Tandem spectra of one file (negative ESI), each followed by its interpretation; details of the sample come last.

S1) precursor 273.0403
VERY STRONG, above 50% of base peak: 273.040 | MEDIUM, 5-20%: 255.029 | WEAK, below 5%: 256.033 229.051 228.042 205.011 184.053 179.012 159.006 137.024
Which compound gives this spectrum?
Ion C14H9O6-, likely [M-H]- of C14H10O6; structure open. Collision energy 10.
Peak formulas, by exact mass: 273.040 = precursor; 229.051 = C13H9O4-; 137.024 = C7H5O3-

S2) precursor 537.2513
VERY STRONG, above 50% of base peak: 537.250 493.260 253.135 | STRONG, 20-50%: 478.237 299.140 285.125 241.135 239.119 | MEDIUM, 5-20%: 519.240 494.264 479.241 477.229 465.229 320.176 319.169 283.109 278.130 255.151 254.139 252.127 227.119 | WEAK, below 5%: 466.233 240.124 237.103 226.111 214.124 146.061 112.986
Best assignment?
Ion C32H33N4O4-, likely [M-H]- of C32H34N4O4; structure open. Likely class: Tetrapyrroles and derivatives. Collision energy 25.
Peak formulas, by exact mass: 537.250 = precursor; 519.240 = C32H31N4O3-; 493.260 = C31H33N4O2-; 477.229 = C30H29N4O2-; 465.229 = C29H29N4O2-; 320.176 = C20H22N3O-; 319.169 = C22H23O2-; 299.140 = C17H19N2O3-; 285.125 = C16H17N2O3-; 283.109 = C16H15N2O3-; 278.130 = C17H16N3O-; 255.151 = C16H19N2O-; 253.135 = C16H17N2O-; 252.127 = C16H16N2O-•; 241.135 = C15H17N2O-; 239.119 = C15H15N2O-; 237.103 = C15H13N2O-; 227.119 = C14H15N2O-; 214.124 = C14H16NO-

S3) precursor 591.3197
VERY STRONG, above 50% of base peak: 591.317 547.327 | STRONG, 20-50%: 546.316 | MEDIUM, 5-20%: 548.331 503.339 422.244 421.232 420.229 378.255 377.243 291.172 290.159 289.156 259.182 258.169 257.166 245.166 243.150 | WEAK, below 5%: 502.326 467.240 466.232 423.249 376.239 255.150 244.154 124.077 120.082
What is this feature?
Ion C33H43N4O6-, likely [M-H]- of C33H44N4O6; structure open. Likely class: Tetrapyrroles and derivatives. Collision energy 20.
Peak formulas, by exact mass: 591.317 = precursor; 547.327 = C32H43N4O4-; 503.339 = C31H43N4O2-; 422.244 = C25H32N3O3-; 421.232 = C22H33N2O6-; 420.229 = C25H30N3O3-; 378.255 = C24H32N3O-; 377.243 = C21H33N2O4-; 291.172 = C16H23N2O3-; 289.156 = C16H21N2O3-; 259.182 = C16H23N2O-; 257.166 = C16H21N2O-; 245.166 = C15H21N2O-; 243.150 = C15H19N2O-; 120.082 = C8H10N-
Candidates for C33H44N4O6 [M-H]-, with the chance of each: Urobilinogen, CCC1=C(C)C(Cc2[nH]c(Cc3[nH]c(CC4NC(=O)C(C)=C4CC)c(C)c3CCC(=O)O)c(CCC(=O)O)c2C)NC1=O 0.16; not listed 0.84

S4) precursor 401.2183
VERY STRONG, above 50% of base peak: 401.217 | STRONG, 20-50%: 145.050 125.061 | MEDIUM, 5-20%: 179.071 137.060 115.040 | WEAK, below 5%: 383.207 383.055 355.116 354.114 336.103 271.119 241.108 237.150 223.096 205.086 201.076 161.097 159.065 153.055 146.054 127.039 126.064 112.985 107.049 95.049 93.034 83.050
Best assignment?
Ion C20H33O8-, likely [M-H]- of C20H34O8; structure open. Likely class: Fatty Acyls. Collision energy 20.
Peak formulas, by exact mass: 401.217 = precursor; 383.207 = C20H31O7-; 271.119 = C13H19O6-; 241.108 = C12H17O5-; 205.086 = C12H13O3-; 201.076 = C9H13O5-; 179.071 = C10H11O3-; 161.097 = C11H13O-; 159.065 = C7H11O4-; 153.055 = C8H9O3-; 145.050 = C6H9O4-; 137.060 = C8H9O2-; 127.039 = C6H7O3-; 125.061 = C7H9O2-; 115.040 = C5H7O3-; 107.049 = C7H7O-; 95.049 = C6H7O-; 93.034 = C6H5O-; 83.050 = C5H7O-

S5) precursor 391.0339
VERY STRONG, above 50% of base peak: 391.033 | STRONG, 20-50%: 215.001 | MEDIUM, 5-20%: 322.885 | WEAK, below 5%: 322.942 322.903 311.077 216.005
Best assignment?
Ion C14H15O11S-, likely [M-H]- of C14H16O11S; structure open. Collision energy 10.
Peak formulas, by exact mass: 391.033 = precursor; 311.077 = C14H15O8-; 215.001 = C8H7O5S-

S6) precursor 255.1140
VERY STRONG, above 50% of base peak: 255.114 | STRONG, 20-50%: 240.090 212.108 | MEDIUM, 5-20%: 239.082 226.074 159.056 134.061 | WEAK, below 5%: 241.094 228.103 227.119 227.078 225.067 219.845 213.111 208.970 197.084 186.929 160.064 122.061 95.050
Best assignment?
Ion C15H15N2O2-, likely [M-H]- of C15H16N2O2; structure open. Collision energy 25.
Peak formulas, by exact mass: 255.114 = precursor; 240.090 = C14H12N2O2-•; 239.082 = C14H11N2O2-; 228.103 = C14H14NO2-; 227.119 = C14H15N2O-; 226.074 = C13H10N2O2-•; 225.067 = C13H9N2O2-; 212.108 = C14H14NO-; 197.084 = C13H11NO-•; 159.056 = C9H7N2O-; 134.061 = C8H8NO-; 122.061 = C7H8NO-; 95.050 = C6H7O-

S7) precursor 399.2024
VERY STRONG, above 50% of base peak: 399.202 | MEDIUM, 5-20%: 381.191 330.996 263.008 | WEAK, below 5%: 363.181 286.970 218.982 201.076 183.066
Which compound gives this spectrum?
Ion C20H31O8-, likely [M-H]- of C20H32O8; structure open. Collision energy 10.
Peak formulas, by exact mass: 399.202 = precursor; 381.191 = C20H29O7-; 363.181 = C20H27O6-; 201.076 = C9H13O5-; 183.066 = C9H11O4-
Candidates for C20H32O8 [M-H]-, with the chance of each: CCCCCC(O)C=CC1OOC(C=CC(O)CCCC(=O)O)C2CC1OO2 0.05; CC1(O)CC23C(=O)C(O)C4(O)C(C(O)C(O)C4(C)C)C(C)(O)C2CCC1C3O 0.04; Ryanodol, CC1CCC2(O)C3(C)CC4(O)OC2(C1O)C1(O)C3(O)C(O)C(O)(C(C)C)C41C 0.03; Pieristoxin G, CC1(O)CC23C(O)C1CCC2(O)C(C)(O)C1C2OC2C(C)(C)C1(O)C(O)C3O 0.03; not listed 0.85

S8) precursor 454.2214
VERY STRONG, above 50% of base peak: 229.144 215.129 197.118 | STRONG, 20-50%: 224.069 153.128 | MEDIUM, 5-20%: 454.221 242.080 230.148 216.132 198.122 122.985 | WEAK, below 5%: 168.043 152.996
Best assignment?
The ion is C19H37NO9P-. Likely class: Glycerophospholipids. Collision energy 30.
Peak formulas, by exact mass: 454.221 = precursor; 242.080 = C7H17NO6P-; 229.144 = C12H21O4-; 224.069 = C7H15NO5P-; 215.129 = C11H19O4-; 197.118 = C11H17O3-; 153.128 = C10H17O-; 152.996 = C3H6O5P-; 122.985 = C2H4O4P-

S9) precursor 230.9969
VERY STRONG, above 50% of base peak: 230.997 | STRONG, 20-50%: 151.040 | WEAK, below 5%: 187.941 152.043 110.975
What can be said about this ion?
Ion C8H7O6S-, likely [M-H]- of C8H8O6S; structure open. Collision energy 10.
Peak formulas, by exact mass: 230.997 = precursor; 151.040 = C8H7O3-; 110.975 = CH3O4S-

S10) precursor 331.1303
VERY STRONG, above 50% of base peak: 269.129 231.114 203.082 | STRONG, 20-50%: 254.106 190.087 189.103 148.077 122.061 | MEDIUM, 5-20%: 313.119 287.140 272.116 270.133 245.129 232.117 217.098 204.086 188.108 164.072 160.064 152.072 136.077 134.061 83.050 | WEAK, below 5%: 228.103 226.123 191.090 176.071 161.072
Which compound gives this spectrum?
Ion C17H19N2O5-, likely [M-H]- of C17H20N2O5; structure open. Collision energy 25.
Peak formulas, by exact mass: 313.119 = C17H17N2O4-; 287.140 = C16H19N2O3-; 269.129 = C16H17N2O2-; 254.106 = C15H14N2O2-•; 245.129 = C14H17N2O2-; 231.114 = C13H15N2O2-; 228.103 = C14H14NO2-; 226.123 = C15H16NO-; 217.098 = C12H13N2O2-; 203.082 = C11H11N2O2-; 190.087 = C11H12NO2-; 189.103 = C11H13N2O-; 188.108 = C12H14NO-; 176.071 = C10H10NO2-; 164.072 = C9H10NO2-; 161.072 = C9H9N2O-; 160.064 = C9H8N2O-•; 152.072 = C8H10NO2-; 148.077 = C9H10NO-; 136.077 = C8H10NO-; 134.061 = C8H8NO-; 122.061 = C7H8NO-; 83.050 = C5H7O-

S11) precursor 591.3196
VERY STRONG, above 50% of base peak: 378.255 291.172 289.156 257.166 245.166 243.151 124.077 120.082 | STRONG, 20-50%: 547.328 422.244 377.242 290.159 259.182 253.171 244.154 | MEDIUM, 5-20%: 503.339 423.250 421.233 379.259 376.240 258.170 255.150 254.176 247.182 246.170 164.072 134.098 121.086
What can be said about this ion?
Ion C33H43N4O6-, likely [M-H]- of C33H44N4O6; structure open. Collision energy 30.
Peak formulas, by exact mass: 547.328 = C32H43N4O4-; 503.339 = C31H43N4O2-; 422.244 = C25H32N3O3-; 421.233 = C22H33N2O6-; 378.255 = C24H32N3O-; 377.242 = C21H33N2O4-; 376.240 = C24H30N3O-; 291.172 = C16H23N2O3-; 289.156 = C16H21N2O3-; 257.166 = C16H21N2O-; 255.150 = C16H19N2O-; 253.171 = C17H21N2-; 247.182 = C15H23N2O-; 245.166 = C15H21N2O-; 243.151 = C15H19N2O-; 164.072 = C9H10NO2-; 134.098 = C9H12N-; 124.077 = C7H10NO-; 120.082 = C8H10N-
Candidates for C33H44N4O6 [M-H]-, with the chance of each: Urobilinogen, CCC1=C(C)C(Cc2[nH]c(Cc3[nH]c(CC4NC(=O)C(C)=C4CC)c(C)c3CCC(=O)O)c(CCC(=O)O)c2C)NC1=O 0.30; not listed 0.70

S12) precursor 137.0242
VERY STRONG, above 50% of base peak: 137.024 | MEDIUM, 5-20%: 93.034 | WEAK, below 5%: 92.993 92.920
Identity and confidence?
Ion C7H5O3-, likely [M-H]- of C7H6O3; structure open. Collision energy 10.
Peak formulas, by exact mass: 137.024 = precursor; 93.034 = C6H5O-

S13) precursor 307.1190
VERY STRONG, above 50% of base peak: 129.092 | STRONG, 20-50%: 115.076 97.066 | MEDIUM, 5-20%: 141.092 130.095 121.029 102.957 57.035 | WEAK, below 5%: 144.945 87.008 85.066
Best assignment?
Ion C16H19O6-, likely [M-H]- of C16H20O6; structure open. Collision energy 30.
Peak formulas, by exact mass: 141.092 = C8H13O2-; 129.092 = C7H13O2-; 121.029 = C7H5O2-; 115.076 = C6H11O2-; 97.066 = C6H9O-; 87.008 = C3H3O3-; 57.035 = C3H5O-

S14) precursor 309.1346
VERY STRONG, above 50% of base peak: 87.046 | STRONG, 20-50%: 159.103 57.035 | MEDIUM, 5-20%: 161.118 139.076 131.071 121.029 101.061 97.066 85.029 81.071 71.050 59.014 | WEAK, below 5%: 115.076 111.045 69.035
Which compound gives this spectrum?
Ion C16H21O6-, likely [M-H]- of C16H22O6; structure open. Collision energy 50.
Peak formulas, by exact mass: 161.118 = C8H17O3-; 159.103 = C8H15O3-; 139.076 = C8H11O2-; 131.071 = C6H11O3-; 121.029 = C7H5O2-; 111.045 = C6H7O2-; 101.061 = C5H9O2-; 97.066 = C6H9O-; 87.046 = C4H7O2-; 85.029 = C4H5O2-; 81.071 = C6H9-; 71.050 = C4H7O-; 69.035 = C4H5O-; 59.014 = C2H3O2-; 57.035 = C3H5O-
Candidates for C16H22O6 [M-H]-, with the chance of each: CCC(COC(=O)c1ccccc1C(=O)O)C(O)CC(C)O (in silico) 0.16; not listed 0.84

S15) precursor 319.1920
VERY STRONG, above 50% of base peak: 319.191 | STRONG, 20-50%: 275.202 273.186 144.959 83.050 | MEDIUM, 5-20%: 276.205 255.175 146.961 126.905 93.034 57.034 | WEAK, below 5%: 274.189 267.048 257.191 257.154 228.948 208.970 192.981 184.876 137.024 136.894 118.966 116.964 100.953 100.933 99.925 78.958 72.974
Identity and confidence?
The ion is C19H27O4-. Collision energy 50.
Peak formulas, by exact mass: 319.191 = precursor; 275.202 = C18H27O2-; 273.186 = C18H25O2-; 257.191 = C18H25O-; 257.154 = C17H21O2-; 255.175 = C18H23O-; 137.024 = C7H5O3-; 93.034 = C6H5O-; 83.050 = C5H7O-; 57.034 = C3H5O-

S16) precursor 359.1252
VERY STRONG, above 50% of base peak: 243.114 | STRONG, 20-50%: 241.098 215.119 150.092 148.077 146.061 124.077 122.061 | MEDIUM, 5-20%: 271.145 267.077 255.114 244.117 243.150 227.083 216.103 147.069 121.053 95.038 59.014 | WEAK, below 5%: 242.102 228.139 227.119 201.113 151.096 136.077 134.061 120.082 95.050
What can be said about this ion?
Ion C18H19N2O6-, likely [M-H]- of C18H20N2O6; structure open. Collision energy 50.
Peak formulas, by exact mass: 271.145 = C16H19N2O2-; 267.077 = C15H11N2O3-; 255.114 = C15H15N2O2-; 243.150 = C15H19N2O-; 243.114 = C14H15N2O2-; 241.098 = C14H13N2O2-; 228.139 = C15H18NO-; 227.083 = C13H11N2O2-; 216.103 = C13H14NO2-; 215.119 = C13H15N2O-; 150.092 = C9H12NO-; 148.077 = C9H10NO-; 146.061 = C9H8NO-; 136.077 = C8H10NO-; 134.061 = C8H8NO-; 124.077 = C7H10NO-; 122.061 = C7H8NO-; 121.053 = C7H7NO-•; 120.082 = C8H10N-; 95.050 = C6H7O-; 59.014 = C2H3O2-

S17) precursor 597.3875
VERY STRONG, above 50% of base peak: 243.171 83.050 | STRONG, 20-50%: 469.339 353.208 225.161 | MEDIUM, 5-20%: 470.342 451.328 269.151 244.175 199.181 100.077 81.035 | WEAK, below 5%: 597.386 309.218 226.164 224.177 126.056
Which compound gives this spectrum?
The ion is C30H53N4O8-. Collision energy 50.
Peak formulas, by exact mass: 597.386 = precursor; 469.339 = C24H45N4O5-; 451.328 = C24H43N4O4-; 353.208 = C18H29N2O5-; 309.218 = C17H29N2O3-; 269.151 = C13H21N2O4-; 243.171 = C12H23N2O3-; 225.161 = C12H21N2O2-; 199.181 = C11H23N2O-; 100.077 = C5H10NO-; 83.050 = C5H7O-; 81.035 = C5H5O-

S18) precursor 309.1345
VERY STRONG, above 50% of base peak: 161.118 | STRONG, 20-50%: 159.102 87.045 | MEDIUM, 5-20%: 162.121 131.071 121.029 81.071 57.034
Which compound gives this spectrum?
Ion C16H21O6-, likely [M-H]- of C16H22O6; structure open. Likely class: Benzene and substituted derivatives. Collision energy 30.
Peak formulas, by exact mass: 161.118 = C8H17O3-; 159.102 = C8H15O3-; 131.071 = C6H11O3-; 121.029 = C7H5O2-; 87.045 = C4H7O2-; 81.071 = C6H9-; 57.034 = C3H5O-

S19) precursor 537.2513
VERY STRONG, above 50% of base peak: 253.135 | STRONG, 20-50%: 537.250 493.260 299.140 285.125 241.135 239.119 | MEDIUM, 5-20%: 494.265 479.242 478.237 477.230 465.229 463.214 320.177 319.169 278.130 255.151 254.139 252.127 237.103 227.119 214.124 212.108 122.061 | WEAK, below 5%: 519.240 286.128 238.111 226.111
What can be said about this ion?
Ion C32H33N4O4-, likely [M-H]- of C32H34N4O4; structure open. Likely class: Tetrapyrroles and derivatives. Collision energy 30.
Peak formulas, by exact mass: 537.250 = precursor; 519.240 = C32H31N4O3-; 493.260 = C31H33N4O2-; 465.229 = C29H29N4O2-; 463.214 = C29H27N4O2-; 320.177 = C20H22N3O-; 299.140 = C17H19N2O3-; 285.125 = C16H17N2O3-; 278.130 = C17H16N3O-; 255.151 = C16H19N2O-; 253.135 = C16H17N2O-; 252.127 = C16H16N2O-•; 241.135 = C15H17N2O-; 239.119 = C15H15N2O-; 237.103 = C15H13N2O-; 227.119 = C14H15N2O-; 214.124 = C14H16NO-; 212.108 = C14H14NO-; 122.061 = C7H8NO-

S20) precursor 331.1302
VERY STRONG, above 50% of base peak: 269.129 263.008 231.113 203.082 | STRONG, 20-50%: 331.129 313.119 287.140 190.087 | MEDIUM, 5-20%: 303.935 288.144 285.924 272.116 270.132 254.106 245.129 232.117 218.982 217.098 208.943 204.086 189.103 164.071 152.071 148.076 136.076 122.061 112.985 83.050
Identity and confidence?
The ion is C17H19N2O5-. Collision energy 20.
Peak formulas, by exact mass: 331.129 = precursor; 313.119 = C17H17N2O4-; 287.140 = C16H19N2O3-; 272.116 = C15H16N2O3-•; 269.129 = C16H17N2O2-; 254.106 = C15H14N2O2-•; 245.129 = C14H17N2O2-; 231.113 = C13H15N2O2-; 217.098 = C12H13N2O2-; 203.082 = C11H11N2O2-; 190.087 = C11H12NO2-; 189.103 = C11H13N2O-; 164.071 = C9H10NO2-; 152.071 = C8H10NO2-; 148.076 = C9H10NO-; 136.076 = C8H10NO-; 122.061 = C7H8NO-; 83.050 = C5H7O-

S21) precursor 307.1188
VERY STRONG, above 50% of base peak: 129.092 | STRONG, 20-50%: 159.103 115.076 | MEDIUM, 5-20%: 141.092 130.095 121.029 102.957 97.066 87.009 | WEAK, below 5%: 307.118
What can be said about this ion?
Ion C16H19O6-, likely [M-H]- of C16H20O6; structure open. Likely class: Benzene and substituted derivatives. Collision energy 20.
Peak formulas, by exact mass: 307.118 = precursor; 159.103 = C8H15O3-; 141.092 = C8H13O2-; 129.092 = C7H13O2-; 121.029 = C7H5O2-; 115.076 = C6H11O2-; 97.066 = C6H9O-; 87.009 = C3H3O3-

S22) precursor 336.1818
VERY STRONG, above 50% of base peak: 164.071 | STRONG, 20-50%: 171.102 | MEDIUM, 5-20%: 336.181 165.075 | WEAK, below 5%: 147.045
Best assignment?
Best ion formula, uncertain: C18H26NO5-. Collision energy 20.
Peak formulas, by exact mass: 336.181 = precursor; 171.102 = C9H15O3-; 164.071 = C9H10NO2-

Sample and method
Study organism: Homo sapiens
Study: Recurrent unidentified spectra of human plasma (consensus spectra)
